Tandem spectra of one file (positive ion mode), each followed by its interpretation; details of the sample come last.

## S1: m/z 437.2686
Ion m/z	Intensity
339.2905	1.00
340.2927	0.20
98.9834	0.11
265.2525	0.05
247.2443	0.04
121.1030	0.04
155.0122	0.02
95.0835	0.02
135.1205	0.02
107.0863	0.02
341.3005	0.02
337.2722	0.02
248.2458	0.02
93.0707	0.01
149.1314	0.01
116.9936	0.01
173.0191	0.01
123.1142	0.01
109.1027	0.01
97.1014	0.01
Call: Ion C21H42O7P+, likely [M+H]+ of C21H41O7P; structure open. Elutes at 340 s.
Peak formulas, by exact mass: 339.2905: C21H39O3+ (H3PO4 lost) | 265.2525: C18H33O+ | 247.2443: C18H31+ | 98.9834: H4O4P+

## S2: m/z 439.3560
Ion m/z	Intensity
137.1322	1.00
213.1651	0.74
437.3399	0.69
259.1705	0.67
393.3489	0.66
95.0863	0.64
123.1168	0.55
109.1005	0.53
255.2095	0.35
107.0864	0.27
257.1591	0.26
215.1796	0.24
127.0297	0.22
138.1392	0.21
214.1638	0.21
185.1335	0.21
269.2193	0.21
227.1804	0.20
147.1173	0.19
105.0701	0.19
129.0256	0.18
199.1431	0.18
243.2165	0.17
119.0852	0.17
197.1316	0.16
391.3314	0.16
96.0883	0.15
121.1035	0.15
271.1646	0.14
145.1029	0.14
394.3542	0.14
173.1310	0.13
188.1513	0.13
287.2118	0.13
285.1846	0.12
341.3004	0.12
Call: The ion is C30H47O2+. Elutes at 395 s.
Peak formulas, by exact mass: 393.3489: C29H45+ (CH2O2 lost) | 285.1846: C19H25O2+ | 259.1705: C17H23O2+ | 255.2095: C19H27+ | 227.1804: C17H23+ | 215.1796: C16H23+ | 213.1651: C16H21+ | 197.1316: C15H17+ | 185.1335: C14H17+ | 173.1310: C13H17+ | 147.1173: C11H15+ | 145.1029: C11H13+ | 137.1322: C10H17+ | 123.1168: C9H15+ | 119.0852: C9H11+ | 109.1005: C8H13+ | 107.0864: C8H11+ | 105.0701: C8H9+ | 95.0863: C7H11+
Chance of each structure for C30H48O3 [M+H-H2O]+: Betulinic Acid, C=C(C)C1CCC2(C(=O)O)CCC3(C)C(CCC4C5(C)CCC(O)C(C)(C)C5CCC43C)C12: 0.30 | none of these: 0.70

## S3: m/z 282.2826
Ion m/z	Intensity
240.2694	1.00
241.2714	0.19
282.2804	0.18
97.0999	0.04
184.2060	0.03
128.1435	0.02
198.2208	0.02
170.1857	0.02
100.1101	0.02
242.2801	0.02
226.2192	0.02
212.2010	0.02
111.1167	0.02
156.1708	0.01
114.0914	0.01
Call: The ion is C18H36NO+. Elutes at 403 s.
Peak formulas, by exact mass: 282.2804: C18H36NO+ (precursor) | 240.2694: C16H34N+ (C2H2O lost)
Chance of each structure for C18H35NO [M+H]+: CCCCCCC=CCCCCCCCCNC(C)=O (in silico): 0.16 | none of these: 0.84

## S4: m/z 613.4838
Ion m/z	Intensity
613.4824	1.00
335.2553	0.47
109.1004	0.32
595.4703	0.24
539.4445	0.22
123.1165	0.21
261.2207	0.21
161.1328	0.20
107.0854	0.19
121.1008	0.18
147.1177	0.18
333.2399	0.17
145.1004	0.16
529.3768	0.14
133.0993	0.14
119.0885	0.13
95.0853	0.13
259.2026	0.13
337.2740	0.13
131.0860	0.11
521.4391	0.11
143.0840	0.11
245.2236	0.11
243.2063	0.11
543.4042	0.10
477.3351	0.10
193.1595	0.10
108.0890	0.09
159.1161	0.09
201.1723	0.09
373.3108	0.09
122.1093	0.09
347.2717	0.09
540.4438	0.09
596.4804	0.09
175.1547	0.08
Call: Ion C39H65O5+, likely [M+H]+ of C39H64O5; structure open. Elutes at 440 s.
Peak formulas, by exact mass: 613.4824: C39H65O5+ (precursor) | 595.4703: C39H63O4+ (H2O lost) | 543.4042: C34H55O5+ (C5H10 lost) | 539.4445: C36H59O3+ (C3H6O2 lost) | 521.4391: C36H57O2+ (C3H8O3 lost) | 373.3108: C25H41O2+ | 337.2740: C21H37O3+ | 335.2553: C21H35O3+ | 333.2399: C21H33O3+ | 261.2207: C18H29O+ | 193.1595: C13H21O+ | 161.1328: C12H17+ | 159.1161: C12H15+ | 147.1177: C11H15+ | 145.1004: C11H13+ | 131.0860: C10H11+ | 123.1165: C9H15+ | 121.1008: C9H13+ | 109.1004: C8H13+ | 107.0854: C8H11+ | 95.0853: C7H11+

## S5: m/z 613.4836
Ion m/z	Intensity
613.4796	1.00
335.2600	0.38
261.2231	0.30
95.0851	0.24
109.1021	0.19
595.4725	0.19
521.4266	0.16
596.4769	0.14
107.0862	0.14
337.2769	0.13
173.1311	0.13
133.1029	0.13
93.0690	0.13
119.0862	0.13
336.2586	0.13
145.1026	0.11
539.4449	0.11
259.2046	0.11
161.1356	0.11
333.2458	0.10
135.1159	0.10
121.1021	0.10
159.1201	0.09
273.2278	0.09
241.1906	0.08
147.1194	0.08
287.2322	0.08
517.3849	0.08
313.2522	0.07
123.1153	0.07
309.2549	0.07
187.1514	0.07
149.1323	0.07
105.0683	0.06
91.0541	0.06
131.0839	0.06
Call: Ion C39H65O5+, likely [M+H]+ of C39H64O5; structure open. Elutes at 464 s.
Peak formulas, by exact mass: 613.4796: C39H65O5+ (precursor) | 595.4725: C39H63O4+ (H2O lost) | 539.4449: C36H59O3+ (C3H6O2 lost) | 521.4266: C32H57O5+ (C7H8 lost) | 517.3849: C32H53O5+ (C7H12 lost) | 337.2769: C21H37O3+ | 335.2600: C21H35O3+ | 333.2458: C21H33O3+ | 313.2522: C22H33O+ | 261.2231: C18H29O+ | 259.2046: C18H27O+ | 173.1311: C13H17+ | 149.1323: C11H17+ | 145.1026: C11H13+ | 135.1159: C10H15+ | 133.1029: C10H13+ | 123.1153: C9H15+ | 121.1021: C9H13+ | 119.0862: C9H11+ | 109.1021: C8H13+ | 107.0862: C8H11+ | 105.0683: C8H9+ | 95.0851: C7H11+ | 93.0690: C7H9+ | 91.0541: C7H7+

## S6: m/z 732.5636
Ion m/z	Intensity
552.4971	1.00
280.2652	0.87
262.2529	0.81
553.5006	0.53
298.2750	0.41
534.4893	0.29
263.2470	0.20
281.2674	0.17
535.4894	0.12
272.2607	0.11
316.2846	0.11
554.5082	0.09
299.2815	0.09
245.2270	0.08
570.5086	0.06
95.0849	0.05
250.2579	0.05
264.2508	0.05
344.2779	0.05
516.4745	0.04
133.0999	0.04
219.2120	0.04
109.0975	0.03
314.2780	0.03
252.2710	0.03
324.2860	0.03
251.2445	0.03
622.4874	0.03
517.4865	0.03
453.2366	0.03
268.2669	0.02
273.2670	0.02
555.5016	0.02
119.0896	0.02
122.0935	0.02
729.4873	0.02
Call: Ion C40H78NO10+, likely [M+H]+ of C40H77NO10; structure open. Elutes at 471 s.
Peak formulas, by exact mass: 570.5086: C34H68NO5+ | 553.5006: C38H65O2+ | 552.4971: C34H66NO4+ | 535.4894: C38H63O+ | 534.4893: C34H64NO3+ | 344.2779: C19H38NO4+ | 316.2846: C18H38NO3+ | 298.2750: C18H36NO2+ | 280.2652: C18H34NO+ | 272.2607: C16H34NO2+ | 262.2529: C18H32N+ | 245.2270: C18H29+ | 95.0849: C7H11+

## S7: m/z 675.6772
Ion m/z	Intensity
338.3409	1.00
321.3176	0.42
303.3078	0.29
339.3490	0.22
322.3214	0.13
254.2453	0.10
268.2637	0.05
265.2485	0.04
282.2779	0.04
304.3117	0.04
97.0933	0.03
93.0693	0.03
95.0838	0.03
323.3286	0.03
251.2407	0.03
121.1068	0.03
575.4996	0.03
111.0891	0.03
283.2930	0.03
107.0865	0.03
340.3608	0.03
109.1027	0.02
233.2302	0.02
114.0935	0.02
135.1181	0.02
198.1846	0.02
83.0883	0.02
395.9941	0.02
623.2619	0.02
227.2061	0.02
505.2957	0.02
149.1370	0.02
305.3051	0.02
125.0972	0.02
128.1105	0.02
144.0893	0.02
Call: The ion is C44H87N2O2+. Likely class: Fatty Acyls. Elutes at 482 s.
Peak formulas, by exact mass: 338.3409: C22H44NO+ | 321.3176: C22H41O+ | 303.3078: C22H39+ | 282.2779: C18H36NO+ | 268.2637: C17H34NO+

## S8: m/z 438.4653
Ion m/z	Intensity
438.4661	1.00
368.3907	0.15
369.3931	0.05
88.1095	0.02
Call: The ion is C29H60NO+. Elutes at 603 s.
Peak formulas, by exact mass: 438.4661: C29H60NO+ (precursor) | 368.3907: C24H50NO+ (C5H10 lost)
Chance of each structure for C29H59NO [M+H]+: N-pentyltetracosanamide, CCCCCCCCCCCCCCCCCCCCCCCC(=O)NCCCCC: 0.24 | none of these: 0.76

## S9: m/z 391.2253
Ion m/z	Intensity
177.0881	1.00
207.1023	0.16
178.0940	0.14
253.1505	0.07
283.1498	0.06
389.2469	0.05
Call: [M+H]+ of C15H30N6O6: Hexa(methoxymethyl)melamine, COCN(COC)c1nc(N(COC)COC)nc(N(COC)COC)n1. Elutes at 641 s.
Peak formulas, by exact mass: 253.1505: C8H21N4O5+
Chance of each structure for C15H30N6O6 [M+H]+: Hexa(methoxymethyl)melamine, COCN(COC)c1nc(N(COC)COC)nc(N(COC)COC)n1: 0.90 | none of these: 0.10

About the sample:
Organisms in the study include: Solanum lycopersicum, Capsicum annuum, Solanum umbelliferum
Instrument: micrOTOF-Q II
Study design: Untargeted LC-MS/MS metabolomics of dissected aerial tissues of nightshade plants (tomato, pepper, bluewitch nightshade) to map metabolite distribution across plant parts for 3D ion maps. Tissue types such as leaf, stem, flower and fruit are compared.
Material: fruit
Extract: ethyl acetate:methanol:water 2:2:1
Study: 3D Nightshades MTQ
